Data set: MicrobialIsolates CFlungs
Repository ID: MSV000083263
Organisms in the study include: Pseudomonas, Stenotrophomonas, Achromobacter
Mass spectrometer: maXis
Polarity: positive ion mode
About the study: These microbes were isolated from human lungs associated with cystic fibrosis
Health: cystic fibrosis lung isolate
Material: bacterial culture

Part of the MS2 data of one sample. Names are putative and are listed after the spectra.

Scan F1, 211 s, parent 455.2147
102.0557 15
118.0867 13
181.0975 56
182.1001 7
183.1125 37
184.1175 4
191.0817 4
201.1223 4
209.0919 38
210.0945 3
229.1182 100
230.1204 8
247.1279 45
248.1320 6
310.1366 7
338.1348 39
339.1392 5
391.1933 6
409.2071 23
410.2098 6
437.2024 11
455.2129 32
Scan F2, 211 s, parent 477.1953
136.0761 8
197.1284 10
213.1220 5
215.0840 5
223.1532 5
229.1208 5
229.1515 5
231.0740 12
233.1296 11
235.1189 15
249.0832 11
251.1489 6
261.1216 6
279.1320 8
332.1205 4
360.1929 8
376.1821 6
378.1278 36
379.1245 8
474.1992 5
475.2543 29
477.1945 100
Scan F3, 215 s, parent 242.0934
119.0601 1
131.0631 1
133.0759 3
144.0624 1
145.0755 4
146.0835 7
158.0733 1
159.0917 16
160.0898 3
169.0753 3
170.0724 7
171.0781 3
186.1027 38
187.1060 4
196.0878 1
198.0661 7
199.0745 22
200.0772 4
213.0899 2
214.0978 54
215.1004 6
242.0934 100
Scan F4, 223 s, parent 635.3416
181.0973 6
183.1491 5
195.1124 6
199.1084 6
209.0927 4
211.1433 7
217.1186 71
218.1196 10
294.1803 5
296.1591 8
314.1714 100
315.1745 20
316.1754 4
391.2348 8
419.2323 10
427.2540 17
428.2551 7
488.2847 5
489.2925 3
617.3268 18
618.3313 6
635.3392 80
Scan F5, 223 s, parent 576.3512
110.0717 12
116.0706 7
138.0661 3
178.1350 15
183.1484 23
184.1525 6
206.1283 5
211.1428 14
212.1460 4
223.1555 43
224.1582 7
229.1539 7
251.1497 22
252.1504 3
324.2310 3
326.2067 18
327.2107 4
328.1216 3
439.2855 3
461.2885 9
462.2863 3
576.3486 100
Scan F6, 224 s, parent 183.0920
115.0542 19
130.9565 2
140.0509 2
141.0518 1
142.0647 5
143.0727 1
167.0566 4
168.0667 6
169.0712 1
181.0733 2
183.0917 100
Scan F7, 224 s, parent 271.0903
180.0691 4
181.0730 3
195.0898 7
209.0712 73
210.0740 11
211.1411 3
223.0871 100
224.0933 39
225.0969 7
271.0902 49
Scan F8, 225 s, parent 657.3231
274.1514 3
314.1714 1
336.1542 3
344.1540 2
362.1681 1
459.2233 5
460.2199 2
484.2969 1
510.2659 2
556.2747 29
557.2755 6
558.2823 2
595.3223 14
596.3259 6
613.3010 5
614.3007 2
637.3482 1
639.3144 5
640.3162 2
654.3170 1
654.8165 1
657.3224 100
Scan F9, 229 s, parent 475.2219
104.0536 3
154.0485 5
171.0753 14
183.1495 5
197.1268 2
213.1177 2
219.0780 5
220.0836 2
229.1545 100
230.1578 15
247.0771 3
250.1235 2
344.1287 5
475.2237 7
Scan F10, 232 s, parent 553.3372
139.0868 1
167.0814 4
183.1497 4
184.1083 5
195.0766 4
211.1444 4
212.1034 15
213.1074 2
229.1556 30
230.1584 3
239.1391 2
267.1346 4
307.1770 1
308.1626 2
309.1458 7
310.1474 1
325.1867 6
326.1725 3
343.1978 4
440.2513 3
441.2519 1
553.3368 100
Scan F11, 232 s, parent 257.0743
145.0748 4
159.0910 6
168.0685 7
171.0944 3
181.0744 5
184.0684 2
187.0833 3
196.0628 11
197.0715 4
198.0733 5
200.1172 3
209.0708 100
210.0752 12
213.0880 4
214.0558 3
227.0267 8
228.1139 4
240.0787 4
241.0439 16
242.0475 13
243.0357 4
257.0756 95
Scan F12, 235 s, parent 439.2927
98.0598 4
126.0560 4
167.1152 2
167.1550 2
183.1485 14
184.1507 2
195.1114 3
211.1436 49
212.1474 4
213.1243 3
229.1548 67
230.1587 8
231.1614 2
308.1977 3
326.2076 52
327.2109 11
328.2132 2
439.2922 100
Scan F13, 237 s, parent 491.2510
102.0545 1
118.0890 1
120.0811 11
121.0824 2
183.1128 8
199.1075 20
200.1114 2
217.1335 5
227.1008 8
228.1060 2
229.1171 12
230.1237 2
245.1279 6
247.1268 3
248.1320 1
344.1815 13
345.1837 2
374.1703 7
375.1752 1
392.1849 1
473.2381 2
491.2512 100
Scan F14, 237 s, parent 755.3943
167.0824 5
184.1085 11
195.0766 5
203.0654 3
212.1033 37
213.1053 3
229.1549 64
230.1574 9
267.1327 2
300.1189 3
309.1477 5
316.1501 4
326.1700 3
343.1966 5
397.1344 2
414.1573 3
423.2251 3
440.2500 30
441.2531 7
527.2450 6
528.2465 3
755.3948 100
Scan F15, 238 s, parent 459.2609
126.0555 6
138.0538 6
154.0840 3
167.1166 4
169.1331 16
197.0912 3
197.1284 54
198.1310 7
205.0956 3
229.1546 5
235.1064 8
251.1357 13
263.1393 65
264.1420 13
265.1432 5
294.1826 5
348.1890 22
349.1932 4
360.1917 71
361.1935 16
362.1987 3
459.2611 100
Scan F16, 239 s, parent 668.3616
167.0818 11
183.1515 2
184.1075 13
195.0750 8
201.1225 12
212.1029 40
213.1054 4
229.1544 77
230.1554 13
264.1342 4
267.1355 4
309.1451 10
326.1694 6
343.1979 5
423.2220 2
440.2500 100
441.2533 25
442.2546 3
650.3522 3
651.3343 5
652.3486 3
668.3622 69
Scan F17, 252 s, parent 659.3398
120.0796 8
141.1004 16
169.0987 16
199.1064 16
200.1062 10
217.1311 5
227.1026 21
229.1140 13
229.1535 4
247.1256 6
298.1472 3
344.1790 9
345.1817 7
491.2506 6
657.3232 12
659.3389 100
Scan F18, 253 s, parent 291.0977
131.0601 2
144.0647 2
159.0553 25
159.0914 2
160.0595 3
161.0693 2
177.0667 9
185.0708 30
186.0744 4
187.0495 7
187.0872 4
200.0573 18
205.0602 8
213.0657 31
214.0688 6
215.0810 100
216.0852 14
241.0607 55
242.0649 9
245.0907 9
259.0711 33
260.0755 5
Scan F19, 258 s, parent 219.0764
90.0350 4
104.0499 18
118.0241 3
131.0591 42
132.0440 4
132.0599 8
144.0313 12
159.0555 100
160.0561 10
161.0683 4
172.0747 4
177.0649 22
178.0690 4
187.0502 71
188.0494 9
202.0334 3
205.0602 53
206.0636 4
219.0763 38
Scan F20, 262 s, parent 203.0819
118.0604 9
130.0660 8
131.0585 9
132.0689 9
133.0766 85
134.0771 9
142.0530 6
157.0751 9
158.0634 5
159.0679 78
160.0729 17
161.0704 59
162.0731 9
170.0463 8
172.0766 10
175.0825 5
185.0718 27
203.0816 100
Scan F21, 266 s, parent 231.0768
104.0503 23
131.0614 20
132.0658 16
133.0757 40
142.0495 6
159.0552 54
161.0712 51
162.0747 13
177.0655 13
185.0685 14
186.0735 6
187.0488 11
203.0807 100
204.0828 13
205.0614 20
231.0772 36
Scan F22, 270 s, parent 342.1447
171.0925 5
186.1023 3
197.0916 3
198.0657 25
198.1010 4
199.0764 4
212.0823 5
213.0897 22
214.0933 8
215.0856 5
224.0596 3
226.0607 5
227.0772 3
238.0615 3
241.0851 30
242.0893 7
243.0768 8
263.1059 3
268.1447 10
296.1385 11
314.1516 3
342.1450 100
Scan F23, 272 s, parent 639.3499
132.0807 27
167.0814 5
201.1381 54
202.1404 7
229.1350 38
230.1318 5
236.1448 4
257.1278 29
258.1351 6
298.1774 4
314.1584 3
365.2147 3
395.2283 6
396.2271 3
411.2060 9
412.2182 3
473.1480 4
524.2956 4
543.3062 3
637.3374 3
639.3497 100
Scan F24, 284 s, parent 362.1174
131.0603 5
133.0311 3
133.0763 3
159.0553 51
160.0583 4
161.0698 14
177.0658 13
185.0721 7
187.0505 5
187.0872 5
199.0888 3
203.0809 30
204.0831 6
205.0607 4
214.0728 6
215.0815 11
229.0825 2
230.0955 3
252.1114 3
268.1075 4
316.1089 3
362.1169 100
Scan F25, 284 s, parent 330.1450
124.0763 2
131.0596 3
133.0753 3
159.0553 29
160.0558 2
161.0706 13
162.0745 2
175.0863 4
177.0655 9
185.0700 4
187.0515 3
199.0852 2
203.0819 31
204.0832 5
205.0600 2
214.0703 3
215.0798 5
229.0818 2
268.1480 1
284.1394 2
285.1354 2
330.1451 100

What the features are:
F1 (455.2147): Ion formula C20H31N4O8+; adduct and structure open.
Annotated peaks: 102.0557 C4H8NO2+; 118.0867 C5H12NO2+; 181.0975 C9H13N2O2+; 183.1125 C9H15N2O2+; 191.0817 C10H11N2O2+; 201.1223 C9H17N2O3+; 209.0919 C10H13N2O3+; 229.1182 C10H17N2O4+; 247.1279 C10H19N2O5+; 338.1348 C15H20N3O6+; 409.2071 C19H29N4O6+ loss of CH2O2; 437.2024 C20H29N4O7+ loss of H2O; 455.2129 precursor
F2 (477.1953): Ion formula C20H30N4NaO8+; adduct and structure open. Another ion of the same compound would help confirm this.
Annotated peaks: 136.0761 C8H10NO+; 229.1515 C9H22N2NaO3+; 231.0740 C10H12N2NaO3+; 332.1205 C14H19N3NaO5+; 360.1929 C19H26N3O4+; 376.1821 C17H27N3NaO5+; 477.1945 precursor
F3 (242.0934): Ion formula C13H12N3O2+; adduct and structure open.
Annotated peaks: 133.0759 C8H9N2+; 145.0755 C9H9N2+ loss of C4H3NO2; 146.0835 C9H10N2+•; 159.0917 C10H11N2+ loss of C3HNO2; 169.0753 C11H9N2+ loss of C2H3NO2; 186.1027 C11H12N3+ loss of C2O2; 198.0661 C11H8N3O+ loss of C2H4O; 214.0978 C12H12N3O+ loss of CO; 242.0934 precursor
F4 (635.3416): Likely formula C30H46N6O9 ([M+H]+, ion C30H47N6O9+).
Annotated peaks: 181.0973 C9H13N2O2+; 183.1491 C10H19N2O+; 195.1124 C10H15N2O2+; 199.1084 C9H15N2O3+; 211.1433 C11H19N2O2+; 294.1803 C15H24N3O3+; 296.1591 C14H22N3O4+; 314.1714 C14H24N3O5+; 427.2540 C20H35N4O6+; 617.3268 C30H45N6O8+ loss of H2O
Candidates for C30H46N6O9 [M+H]+, with the chance of each: CC(C)CC(NC(=O)C1CCCN1C(=O)C1CCC(=O)N1)C(=O)N1CCCC1C(=O)N1CCCC1C(=O)NC(C(=O)O)C(C)O (in silico) 0.13; CCC(C)C(NC(=O)C1CCCN1C(=O)C1CCC(=O)N1)C(=O)N1CCCC1C(=O)N1CCCC1C(=O)NC(C(=O)O)C(C)O (in silico) 0.03; other 0.84
F5 (576.3512): Likely formula C28H45N7O6 ([M+H]+, ion C28H46N7O6+).
Annotated peaks: 110.0717 C5H8N3+; 116.0706 C5H10NO2+; 138.0661 C6H8N3O+; 183.1484 C10H19N2O+; 206.1283 C11H16N3O+; 229.1539 C11H21N2O3+; 324.2310 C22H30NO+; 576.3486 precursor
Candidates for C28H45N7O6 [M+H]+, with the chance of each: CC(C)CC(NC(=O)C1CCCN1C(=O)C(CC(C)C)NC(=O)C(N)Cc1cnc[nH]1)C(=O)N1CCCC1C(=O)O 0.13; CCC(C)C(NC(=O)C1CCCN1C(=O)C(NC(=O)C(N)Cc1cnc[nH]1)C(C)CC)C(=O)N1CCCC1C(=O)O (in silico) 0.04; CCC(C)C(NC(=O)C(N)Cc1cnc[nH]1)C(=O)N1CCCC1C(=O)NC(CC(C)C)C(=O)N1CCCC1C(=O)O (in silico) 0.03; other 0.80
F6 (183.0920): Best structure, with high confidence: Harman, Cc1nccc2c1[nH]c1ccccc12 (C12H10N2, [M+H]+). Class: Harmala alkaloids.
Annotated peaks: 115.0542 C9H7+ loss of C3H4N2; 142.0647 C10H8N+ loss of C2H3N; 168.0667 C11H8N2+•; 183.0917 precursor
Candidates for C12H10N2 [M+H]+, with the chance of each: Harman, Cc1nccc2c1[nH]c1ccccc12 0.91; other 0.09
F7 (271.0903): Ion formula probably C15H15N2OS+.
Annotated peaks: 209.0712 C13H9N2O+ loss of C2H6S; 223.0871 C14H11N2O+ loss of CH4S; 271.0902 precursor
F8 (657.3231): Likely formula C30H46N6O9 ([M+Na]+, ion C30H46N6NaO9+).
Annotated peaks: 595.3223 C29H44N6NaO6+ loss of CH2O3; 639.3144 C30H44N6NaO8+ loss of H2O; 657.3224 precursor
Candidates for C30H46N6O9 [M+Na]+, with the chance of each: CC(C)CC(NC(=O)C1CCCN1C(=O)C1CCC(=O)N1)C(=O)N1CCCC1C(=O)N1CCCC1C(=O)NC(C(=O)O)C(C)O (in silico) 0.13; CCC(C)C(NC(=O)C1CCCN1C(=O)C1CCC(=O)N1)C(=O)N1CCCC1C(=O)N1CCCC1C(=O)NC(C(=O)O)C(C)O (in silico) 0.07; other 0.80
F9 (475.2219): Likely formula C20H34N4O7S ([M+H]+, ion C20H35N4O7S+).
Annotated peaks: 171.0753 C7H11N2O3+; 183.1495 C10H19N2O+; 219.0780 C8H15N2O3S+; 229.1545 C11H21N2O3+; 475.2237 precursor
Candidates for C20H34N4O7S [M+H]+, with the chance of each: CCC(C)C(NC(=O)C1CCCN1C(=O)C(CCSC)NC(=O)C(N)CC(=O)O)C(=O)O (in silico) 0.12; CSCCC(NC(=O)C(N)CC(=O)O)C(=O)N1CCCC1C(=O)NC(CC(C)C)C(=O)O (in silico) 0.04; other 0.84
F10 (553.3372): Likely formula C26H44N6O7 ([M+H]+, ion C26H45N6O7+).
Annotated peaks: 167.0814 C8H11N2O2+; 183.1497 C10H19N2O+; 184.1083 C8H14N3O2+; 195.0766 C9H11N2O3+; 211.1444 C11H19N2O2+; 212.1034 C9H14N3O3+; 229.1556 C11H21N2O3+; 239.1391 C12H19N2O3+; 309.1458 C15H21N2O5+; 325.1867 C15H25N4O4+; 343.1978 C15H27N4O5+; 553.3368 precursor
F11 (257.0743): Likely formula C14H12N2OS ([M+H]+, ion C14H13N2OS+).
Annotated peaks: 159.0910 C10H11N2+ loss of C4H2OS; 181.0744 C12H9N2+ loss of C2H4OS; 196.0628 C12H8N2O+•; 197.0715 C12H9N2O+ loss of C2H4S; 209.0708 C13H9N2O+ loss of CH4S; 227.0267 C12H7N2OS+ loss of C2H6; 241.0439 C13H9N2OS+ loss of CH4; 257.0756 precursor
F12 (439.2927): Likely formula C22H38N4O5 ([M+H]+, ion C22H39N4O5+). Class: Polypeptides.
Annotated peaks: 98.0598 C5H8NO+; 126.0560 C6H8NO2+; 183.1485 C10H19N2O+; 195.1114 C10H15N2O2+; 211.1436 C11H19N2O2+; 213.1243 C10H17N2O3+; 229.1548 C11H21N2O3+; 308.1977 C16H26N3O3+; 326.2076 C16H28N3O4+; 439.2922 precursor
Candidates for C22H38N4O5 [M+H]+, with the chance of each: CC(C)CC(N)C(=O)N1CCCC1C(=O)N1CCCC1C(=O)NC(CC(C)C)C(=O)O 0.09; CCC(C)C(N)C(=O)N1CCCC1C(=O)N1CCCC1C(=O)NC(CC(C)C)C(=O)O (in silico) 0.07; CCC(C)C(NC(=O)C1CCCN1C(=O)C1CCCN1C(=O)C(N)CC(C)C)C(=O)O (in silico) 0.04; CCC(C)C(N)C(=O)N1CCCC1C(=O)N1CCCC1C(=O)NC(C(=O)O)C(C)CC (in silico) 0.04; other 0.76
F13 (491.2510): Likely formula C24H34N4O7 ([M+H]+, ion C24H35N4O7+). Class: Polypeptides.
Annotated peaks: 102.0545 C4H8NO2+; 120.0811 C8H10N+; 183.1128 C9H15N2O2+; 199.1075 C9H15N2O3+; 217.1335 C13H17N2O+; 227.1008 C10H15N2O4+; 229.1171 C10H17N2O4+; 245.1279 C14H17N2O2+; 247.1268 C10H19N2O5+; 344.1815 C15H26N3O6+; 374.1703 C19H24N3O5+; 473.2381 C24H33N4O6+ loss of H2O; 491.2512 precursor
Candidates for C24H34N4O7 [M+H]+, with the chance of each: CC(C)C(NC(=O)C(CCC(=O)O)NC(=O)C1CCCN1C(=O)C(N)Cc1ccccc1)C(=O)O (in silico) 0.23; other 0.77
F14 (755.3943): Likely formula C33H54N8O12 ([M+H]+, ion C33H55N8O12+).
Annotated peaks: 167.0824 C8H11N2O2+; 184.1085 C8H14N3O2+; 195.0766 C9H11N2O3+; 203.0654 C7H11N2O5+; 212.1033 C9H14N3O3+; 229.1549 C11H21N2O3+; 755.3948 precursor
F15 (459.2609): Likely formula C24H34N4O5 ([M+H]+, ion C24H35N4O5+). Class: Polypeptides.
Annotated peaks: 126.0555 C6H8NO2+; 167.1166 C9H15N2O+; 169.1331 C9H17N2O+; 197.0912 C9H13N2O3+; 197.1284 C10H17N2O2+; 205.0956 C11H13N2O2+; 229.1546 C11H21N2O3+; 235.1064 C12H15N2O3+; 251.1357 C8H19N4O5+; 263.1393 C14H19N2O3+; 348.1890 C18H26N3O4+; 360.1917 C19H26N3O4+ loss of C5H9NO; 459.2611 precursor
Candidates for C24H34N4O5 [M+H]+, with the chance of each: CC(C)C(N)C(=O)N1CCCC1C(=O)N1CCCC1C(=O)NC(Cc1ccccc1)C(=O)O (in silico) 0.23; other 0.77
F16 (668.3616): Likely formula C30H49N7O10 ([M+H]+, ion C30H50N7O10+). Class: Peptidomimetics.
Annotated peaks: 167.0818 C8H11N2O2+; 184.1075 C8H14N3O2+; 201.1225 C9H17N2O3+; 212.1029 C9H14N3O3+; 229.1544 C11H21N2O3+; 264.1342 C13H18N3O3+; 651.3343 C30H47N6O10+ loss of NH3; 668.3622 precursor
F17 (659.3398): Likely formula C32H46N6O9 ([M+H]+, ion C32H47N6O9+). Class: Carboxylic acids and derivatives.
Annotated peaks: 120.0796 C8H10N+; 200.1062 C13H14NO+; 229.1140 C5H17N4O6+; 229.1535 C11H21N2O3+; 659.3389 precursor
Candidates for C32H46N6O9 [M+H]+, with the chance of each: CC(N)C(=O)N1CCCC1C(=O)NC(Cc1ccccc1)C(=O)N1CCCC1C(=O)NC(CCC(=O)O)C(=O)NC(C(=O)O)C(C)C (in silico) 0.23; other 0.77
F18 (291.0977): Likely formula C14H14N2O5 ([M+H]+, ion C14H15N2O5+).
Annotated peaks: 159.0553 C9H7N2O+; 177.0667 C9H9N2O2+; 185.0708 C11H9N2O+; 187.0495 C10H7N2O2+; 187.0872 C11H11N2O+; 200.0573 C11H8N2O2+•; 205.0602 C10H9N2O3+ loss of C4H6O2; 213.0657 C12H9N2O2+ loss of C2H6O3; 215.0810 C12H11N2O2+ loss of C2H4O3; 241.0607 C13H9N2O3+ loss of CH6O2; 245.0907 C13H13N2O3+ loss of CH2O2; 259.0711 C13H11N2O4+ loss of CH4O
F19 (219.0764): Likely formula C11H10N2O3 ([M+H]+, ion C11H11N2O3+).
Annotated peaks: 104.0499 C7H6N+; 131.0591 C8H7N2+ loss of C3H4O3; 132.0440 C8H6NO+ loss of C3H5NO2; 159.0555 C9H7N2O+ loss of C2H4O2; 177.0649 C9H9N2O2+ loss of C2H2O; 187.0502 C10H7N2O2+ loss of CH4O; 205.0602 C10H9N2O3+ loss of CH2; 219.0763 precursor
F20 (203.0819): Ion formula C11H11N2O2+; adduct and structure open.
Annotated peaks: 130.0660 C9H8N+ loss of C2H3NO2; 132.0689 C8H8N2+•; 133.0766 C8H9N2+ loss of C3H2O2; 157.0751 C10H9N2+ loss of CH2O2; 159.0679 C10H9NO+•; 161.0704 C9H9N2O+ loss of C2H2O; 185.0718 C11H9N2O+ loss of H2O; 203.0816 precursor
F21 (231.0768): Ion formula C12H11N2O3+; adduct and structure open.
Annotated peaks: 104.0503 C7H6N+; 131.0614 C8H7N2+; 133.0757 C8H9N2+ loss of C4H2O3; 142.0495 C6H8NO3+ loss of C6H3N; 159.0552 C9H7N2O+ loss of C3H4O2; 161.0712 C9H9N2O+ loss of C3H2O2; 177.0655 C9H9N2O2+ loss of C3H2O; 187.0488 C10H7N2O2+ loss of C2H4O; 203.0807 C11H11N2O2+ loss of CO; 205.0614 C10H9N2O3+ loss of C2H2; 231.0772 precursor
F22 (342.1447): Ion C18H20N3O4+; neutral C18H19N3O4, RDBE 11; structure open.
Annotated peaks: 171.0925 C11H11N2+; 186.1023 C11H12N3+; 197.0916 C9H13N2O3+; 198.0657 C11H8N3O+; 198.1010 C12H12N3+; 199.0764 C13H11O2+; 212.0823 C12H10N3O+; 215.0856 C17H11+; 226.0607 C12H8N3O2+; 238.0615 C13H8N3O2+; 241.0851 C15H13O3+; 243.0768 C13H11N2O3+ loss of C5H9NO; 268.1447 C16H18N3O+ loss of C2H2O3; 296.1385 C17H18N3O2+ loss of CH2O2; 314.1516 C17H20N3O3+ loss of CO; 342.1450 precursor
F23 (639.3499): Likely formula C33H46N6O7 ([M+H]+, ion C33H47N6O7+).
Annotated peaks: 132.0807 C9H10N+; 167.0814 C8H11N2O2+; 201.1381 C13H17N2+; 229.1350 C14H17N2O+; 236.1448 C17H18N+; 257.1278 C15H17N2O2+; 365.2147 C13H29N6O6+; 395.2283 C19H31N4O5+; 396.2271 C23H30N3O3+; 411.2060 C24H29NO5+•; 412.2182 C18H30N5O6+; 639.3497 precursor
F24 (362.1174): Likely formula C17H19N3O4S ([M+H]+, ion C17H20N3O4S+).
Annotated peaks: 131.0603 C8H7N2+; 133.0311 C5H9O2S+; 133.0763 C8H9N2+; 159.0553 C9H7N2O+; 161.0698 C9H9N2O+; 177.0658 C9H9N2O2+; 185.0721 C11H9N2O+; 187.0505 C10H7N2O2+; 187.0872 C11H11N2O+; 199.0888 C9H15N2OS+; 203.0809 C11H11N2O2+; 205.0607 C10H9N2O3+; 214.0728 C12H10N2O2+•; 215.0815 C12H11N2O2+; 230.0955 C9H16N3O2S+; 252.1114 C15H14N3O+; 268.1075 C15H14N3O2+ loss of C2H6O2S; 316.1089 C16H18N3O2S+ loss of CH2O2; 362.1169 precursor
F25 (330.1450): Likely formula C17H19N3O4 ([M+H]+, ion C17H20N3O4+).
Annotated peaks: 124.0763 C7H10NO+; 131.0596 C8H7N2+; 133.0753 C8H9N2+; 159.0553 C9H7N2O+; 161.0706 C9H9N2O+; 175.0863 C10H11N2O+; 177.0655 C9H9N2O2+; 185.0700 C11H9N2O+; 187.0515 C10H7N2O2+; 199.0852 C12H11N2O+; 203.0819 C11H11N2O2+; 205.0600 C10H9N2O3+; 215.0798 C12H11N2O2+; 284.1394 C16H18N3O2+ loss of CH2O2; 330.1451 precursor
